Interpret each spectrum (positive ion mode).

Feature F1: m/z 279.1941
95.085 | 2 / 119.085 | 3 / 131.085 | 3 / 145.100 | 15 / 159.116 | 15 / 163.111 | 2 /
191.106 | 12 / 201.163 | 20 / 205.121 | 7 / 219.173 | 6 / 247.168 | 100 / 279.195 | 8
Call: Composition C17H27O3+; not identified further. (p = 1.00). Retention time: 9.8 min.
Peak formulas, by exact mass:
145.100 C11H13+
159.116 C12H15+
191.106 C12H15O2+
201.163 C15H21+
205.121 C13H17O2+
219.173 C15H23O+
247.168 C16H23O2+
279.195 precursor

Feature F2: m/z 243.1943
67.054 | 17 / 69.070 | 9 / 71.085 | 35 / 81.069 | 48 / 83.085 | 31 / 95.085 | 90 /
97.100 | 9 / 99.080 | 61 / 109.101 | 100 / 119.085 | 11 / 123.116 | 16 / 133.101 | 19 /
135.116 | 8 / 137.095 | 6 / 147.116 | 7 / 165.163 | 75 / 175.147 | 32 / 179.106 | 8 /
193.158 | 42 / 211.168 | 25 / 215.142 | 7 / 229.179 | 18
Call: Ion C14H27O3+, likely [M+H]+ of C14H26O3; structure open. (p = 0.99). Retention time: 9.8 min.
Structure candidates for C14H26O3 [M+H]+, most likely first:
0.09 methyl 8-oxotridecanoate, CCCCCC(=O)CCCCCCC(=O)OC
0.04 methyl 12-oxotridecanoate, COC(=O)CCCCCCCCCCC(C)=O
0.04 methyl 9-oxotridecanoate, CCCCC(=O)CCCCCCCC(=O)OC
0.83 something else
Peak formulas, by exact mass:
67.054 C5H7+
69.070 C5H9+
71.085 C5H11+
81.069 C6H9+
83.085 C6H11+
95.085 C7H11+
97.100 C7H13+
99.080 C6H11O+
109.101 C8H13+
119.085 C9H11+
123.116 C9H15+
133.101 C10H13+
147.116 C11H15+
165.163 C12H21+
175.147 C13H19+
193.158 C13H21O+
211.168 C13H23O2+
229.179 C13H25O3+

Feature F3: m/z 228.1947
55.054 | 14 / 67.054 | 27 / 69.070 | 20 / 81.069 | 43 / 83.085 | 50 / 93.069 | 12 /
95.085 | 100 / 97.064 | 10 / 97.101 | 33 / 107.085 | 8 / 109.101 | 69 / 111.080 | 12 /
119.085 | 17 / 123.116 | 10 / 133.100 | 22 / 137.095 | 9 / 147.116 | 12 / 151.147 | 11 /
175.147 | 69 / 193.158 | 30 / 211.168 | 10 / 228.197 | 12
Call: Composition C13H26NO2+; not identified further. Class: Fatty Acyls. (p = 1.00). Retention time: 9.9 min.
Peak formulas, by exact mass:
55.054 C4H7+
67.054 C5H7+
69.070 C5H9+
81.069 C6H9+
83.085 C6H11+
93.069 C7H9+
95.085 C7H11+
97.064 C6H9O+
97.101 C7H13+
107.085 C8H11+
109.101 C8H13+
111.080 C7H11O+
119.085 C9H11+
123.116 C9H15+
133.100 C10H13+
147.116 C11H15+
151.147 C11H19+
175.147 C13H19+
193.158 C13H21O+
211.168 C13H23O2+
228.197 precursor

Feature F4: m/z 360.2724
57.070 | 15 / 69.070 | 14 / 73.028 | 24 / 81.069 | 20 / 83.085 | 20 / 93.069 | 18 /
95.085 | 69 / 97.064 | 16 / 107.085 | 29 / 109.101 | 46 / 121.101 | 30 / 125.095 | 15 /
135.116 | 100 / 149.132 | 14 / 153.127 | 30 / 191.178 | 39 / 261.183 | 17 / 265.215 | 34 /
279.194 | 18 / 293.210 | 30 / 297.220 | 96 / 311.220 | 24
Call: Ion C19H38NO5+, likely [M+NH4]+ of C19H34O5; structure open. (p = 0.98). Retention time: 9.9 min.
Peak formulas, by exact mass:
57.070 C4H9+
69.070 C5H9+
73.028 C3H5O2+
81.069 C6H9+
83.085 C6H11+
93.069 C7H9+
95.085 C7H11+
97.064 C6H9O+
107.085 C8H11+
109.101 C8H13+
121.101 C9H13+
125.095 C8H13O+
135.116 C10H15+
149.132 C11H17+
153.127 C10H17O+
191.178 C14H23+
261.183 C17H25O2+
265.215 C17H29O2+
279.194 C17H27O3+
293.210 C18H29O3+
311.220 C18H31O4+

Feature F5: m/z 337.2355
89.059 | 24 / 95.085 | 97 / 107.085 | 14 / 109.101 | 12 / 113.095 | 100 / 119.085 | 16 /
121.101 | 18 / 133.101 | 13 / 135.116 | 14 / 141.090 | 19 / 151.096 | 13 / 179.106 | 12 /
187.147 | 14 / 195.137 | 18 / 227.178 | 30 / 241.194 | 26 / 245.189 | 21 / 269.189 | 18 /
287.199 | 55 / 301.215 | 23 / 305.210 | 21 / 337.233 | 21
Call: Composition C20H33O4+; not identified further. (p = 1.00). Retention time: 9.9 min.
Peak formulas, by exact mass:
95.085 C7H11+
107.085 C8H11+
109.101 C8H13+
113.095 C7H13O+
119.085 C9H11+
121.101 C9H13+
133.101 C10H13+
135.116 C10H15+
141.090 C8H13O2+
151.096 C6H15O4+
179.106 C11H15O2+
187.147 C14H19+
195.137 C12H19O2+
227.178 C17H23+
241.194 C18H25+
245.189 C17H25O+
269.189 C19H25O+
287.199 C19H27O2+
301.215 C20H29O2+
305.210 C19H29O3+
337.233 precursor

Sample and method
Source given for the study: environmental samples
Preparation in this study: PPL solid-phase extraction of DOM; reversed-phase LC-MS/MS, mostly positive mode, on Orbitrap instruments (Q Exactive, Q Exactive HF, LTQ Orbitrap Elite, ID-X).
This injection: method: laboratory 30; material: algae extract 15% in marine DOM; extract: PPL solid-phase extraction
Dataset: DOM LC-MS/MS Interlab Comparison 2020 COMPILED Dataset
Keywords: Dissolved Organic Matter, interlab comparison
